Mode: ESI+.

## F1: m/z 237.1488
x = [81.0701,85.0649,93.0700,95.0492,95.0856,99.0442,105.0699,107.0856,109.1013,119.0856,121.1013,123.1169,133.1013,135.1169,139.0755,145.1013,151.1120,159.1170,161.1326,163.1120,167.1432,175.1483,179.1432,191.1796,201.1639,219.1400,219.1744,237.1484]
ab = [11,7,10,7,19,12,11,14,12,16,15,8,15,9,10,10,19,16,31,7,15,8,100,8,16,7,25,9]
assignment = ["C6H9+","C5H9O+","C7H9+","C6H7O+","C7H11+","C5H7O2+","C8H9+","C8H11+","C8H13+","C9H11+","C9H13+","C9H15+","C10H13+","C10H15+","C8H11O2+","C11H13+","C10H15O+","C12H15+","C12H17+","C11H15O+","C11H19O+","C13H19+","C12H19O+","","","","","C14H21O3+ precursor"]
Assignment: The ion is C14H21O3+. (p = 1.00). Observed at 9.6 min.

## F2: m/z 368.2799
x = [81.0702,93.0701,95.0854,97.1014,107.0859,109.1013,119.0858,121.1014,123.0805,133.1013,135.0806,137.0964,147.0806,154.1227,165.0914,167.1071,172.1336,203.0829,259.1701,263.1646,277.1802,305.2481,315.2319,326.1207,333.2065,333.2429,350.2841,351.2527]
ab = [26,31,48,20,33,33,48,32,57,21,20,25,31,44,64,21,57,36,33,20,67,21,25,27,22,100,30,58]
assignment = ["C6H9+","C7H9+","C7H11+","C7H13+","C8H11+","C8H13+","C9H11+","C9H13+","C8H11O+","C10H13+","C9H11O+","C9H13O+","C10H11O+","C9H16NO+","C10H13O2+","C10H15O2+","C9H18NO2+","","","","","C20H33O2+","C21H31O2+","","","C21H33O3+","","C21H35O4+"]
Assignment: The ion is C21H38NO4+. (p = 1.00). Observed at 9.6 min.

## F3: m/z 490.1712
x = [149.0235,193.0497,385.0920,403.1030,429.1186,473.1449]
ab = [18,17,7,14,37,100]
assignment = ["C8H5O3+","C10H9O4+","C20H17O8+","C20H19O9+","C22H21O9+","C24H25O10+"]
Assignment: Likely formula C24H24O10 ([M+NH4]+, ion C24H28NO10+). Likely class: Carboxylic acids and derivatives. (p = 0.98). Observed at 9.6 min.
Structure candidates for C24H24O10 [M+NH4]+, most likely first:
0.22 O=C1OCCOCCOC(=O)c2ccc(cc2)C(=O)OCCOCCOC(=O)c2ccc1cc2
0.13 O=C1OCCOCCOC(=O)c2cccc(c2)C(=O)OCCOCCOC(=O)c2cccc1c2
0.05 O=C1OCCOCCOC(=O)c2ccccc2C(=O)OCCOCCOC(=O)c2ccccc21
0.60 other

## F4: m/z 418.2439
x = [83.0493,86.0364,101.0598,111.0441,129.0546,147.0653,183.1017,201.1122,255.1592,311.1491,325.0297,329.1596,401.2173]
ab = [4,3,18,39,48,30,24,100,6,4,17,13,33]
assignment = ["C5H7O+","","C5H9O2+","C6H7O2+","C6H9O3+","C6H11O4+","C10H15O3+","C10H17O4+","C14H23O4+","","","C16H25O7+","C20H33O8+"]
Assignment: The ion is C20H36NO8+. (p = 1.00). Observed at 9.6 min.

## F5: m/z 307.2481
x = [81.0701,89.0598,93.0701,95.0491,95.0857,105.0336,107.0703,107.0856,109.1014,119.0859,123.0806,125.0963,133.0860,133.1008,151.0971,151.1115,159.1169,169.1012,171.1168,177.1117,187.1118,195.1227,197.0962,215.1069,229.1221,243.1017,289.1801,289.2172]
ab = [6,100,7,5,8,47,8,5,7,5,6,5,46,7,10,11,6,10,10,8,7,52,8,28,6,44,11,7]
assignment = ["C6H9+","C4H9O2+","C7H9+","C6H7O+","C7H11+","","C4H11O3+","C8H11+","C8H13+","C9H11+","C8H11O+","C8H13O+","C6H13O3+","C10H13+","C6H15O4+","C10H15O+","C12H15+","","","C8H17O4+","","C8H19O5+","","","","","",""]
Assignment: Likely formula C16H34O5 ([M+H]+, ion C16H35O5+). Likely class: Organooxygen compounds. (p = 0.99). Observed at 9.6 min.
Structure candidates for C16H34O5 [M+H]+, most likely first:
0.21 CCCCCCCCOCCOCCOCCOCCO
0.79 other

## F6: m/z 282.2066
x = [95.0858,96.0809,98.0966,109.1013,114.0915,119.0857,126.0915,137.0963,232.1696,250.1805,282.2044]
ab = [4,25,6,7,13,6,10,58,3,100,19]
assignment = ["","C6H10N+","C6H12N+","C8H13+","C6H12NO+","C9H11+","C7H12NO+","C9H13O+","","C15H24NO2+","C16H28NO3+ precursor"]
Assignment: The ion is C16H28NO3+. (p = 0.99). Observed at 9.7 min.

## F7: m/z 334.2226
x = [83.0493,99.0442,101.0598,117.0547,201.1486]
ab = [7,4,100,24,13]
assignment = ["C5H7O+","C5H7O2+","C5H9O2+","C5H9O3+","C11H21O3+"]
Assignment: The ion is C16H32NO6+. (p = 0.95). Observed at 9.7 min.

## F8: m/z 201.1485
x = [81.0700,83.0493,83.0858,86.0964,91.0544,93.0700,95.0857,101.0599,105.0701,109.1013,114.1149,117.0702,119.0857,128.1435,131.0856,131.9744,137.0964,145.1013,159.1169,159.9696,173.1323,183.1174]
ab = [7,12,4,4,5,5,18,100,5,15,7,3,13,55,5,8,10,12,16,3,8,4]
assignment = ["C6H9+","C5H7O+","C6H11+","","C7H7+","C7H9+","C7H11+","C5H9O2+","C8H9+","C8H13+","","","C9H11+","","C10H11+","","C9H13O+","","","","",""]
Assignment: Likely formula C11H20O3 ([M+H]+, ion C11H21O3+). (p = 0.95). Observed at 9.7 min.

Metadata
Source given for the study: environmental samples
MS platform: Q Exactive
This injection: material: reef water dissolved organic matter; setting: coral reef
Dataset: Moorea2021 Diel PearlJam Recharge
MassIVE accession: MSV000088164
